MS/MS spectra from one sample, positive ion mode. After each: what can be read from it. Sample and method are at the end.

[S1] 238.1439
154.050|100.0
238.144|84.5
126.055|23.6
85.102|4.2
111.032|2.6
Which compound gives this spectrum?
Ion C13H20NO3+, likely [M+H]+ of C13H19NO3; structure open. Eluted at 6.3 min.
Annotated peaks: 238.144 precursor; 154.050 C7H8NO3+ loss of C6H12; 126.055 C6H8NO2+ loss of C7H12O; 85.102 C6H13+ loss of C7H7NO3

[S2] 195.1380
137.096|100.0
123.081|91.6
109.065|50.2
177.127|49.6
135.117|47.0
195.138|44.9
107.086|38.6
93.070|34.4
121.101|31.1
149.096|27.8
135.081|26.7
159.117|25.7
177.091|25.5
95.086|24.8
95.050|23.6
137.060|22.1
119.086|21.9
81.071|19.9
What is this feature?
Ion formula C12H19O2+; adduct and structure open. Eluted at 6.3 min.
Annotated peaks: 195.138 precursor; 177.127 C12H17O+ loss of H2O; 159.117 C12H15+ loss of 2 H2O; 149.096 C10H13O+ loss of C2H6O; 137.096 C9H13O+ loss of C3H6O; 137.060 C8H9O2+ loss of C4H10; 135.117 C10H15+ loss of C2H4O2; 135.081 C9H11O+ loss of C3H8O; 119.086 C9H11+ loss of C3H8O2; 109.065 C7H9O+ loss of C5H10O; 107.086 C8H11+ loss of C4H8O2; 95.086 C7H11+ loss of C5H8O2; 95.050 C6H7O+ loss of C6H12O; 93.070 C7H9+ loss of C5H10O2; 81.071 C6H9+ loss of C6H10O2

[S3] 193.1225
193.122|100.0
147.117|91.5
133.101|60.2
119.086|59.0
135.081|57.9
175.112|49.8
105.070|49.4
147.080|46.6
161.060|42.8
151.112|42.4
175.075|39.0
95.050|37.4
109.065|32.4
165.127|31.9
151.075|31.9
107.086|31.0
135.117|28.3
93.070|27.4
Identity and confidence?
Ion formula C12H17O2+; adduct and structure open. Eluted at 6.3 min.
Annotated peaks: 193.122 precursor; 175.112 C12H15O+ loss of H2O; 165.127 C11H17O+ loss of CO; 151.112 C10H15O+ loss of C2H2O; 151.075 C9H11O2+ loss of C3H6; 147.117 C11H15+ loss of CH2O2; 147.080 C10H11O+ loss of C2H6O; 135.117 C10H15+ loss of C2H2O2; 135.081 C9H11O+ loss of C3H6O; 133.101 C10H13+ loss of C2H4O2; 119.086 C9H11+ loss of C3H6O2; 109.065 C7H9O+ loss of C5H8O; 107.086 C8H11+ loss of C4H6O2; 105.070 C8H9+ loss of C4H8O2; 95.050 C6H7O+ loss of C6H10O; 93.070 C7H9+ loss of C5H8O2

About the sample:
Species named by the depositors: Lingulodinium
Acquired on: Q Exactive
Setting: coastal pier, red tide bloom
Material: sea spray aerosol (PPL extracted)
Method: positive mode
Study: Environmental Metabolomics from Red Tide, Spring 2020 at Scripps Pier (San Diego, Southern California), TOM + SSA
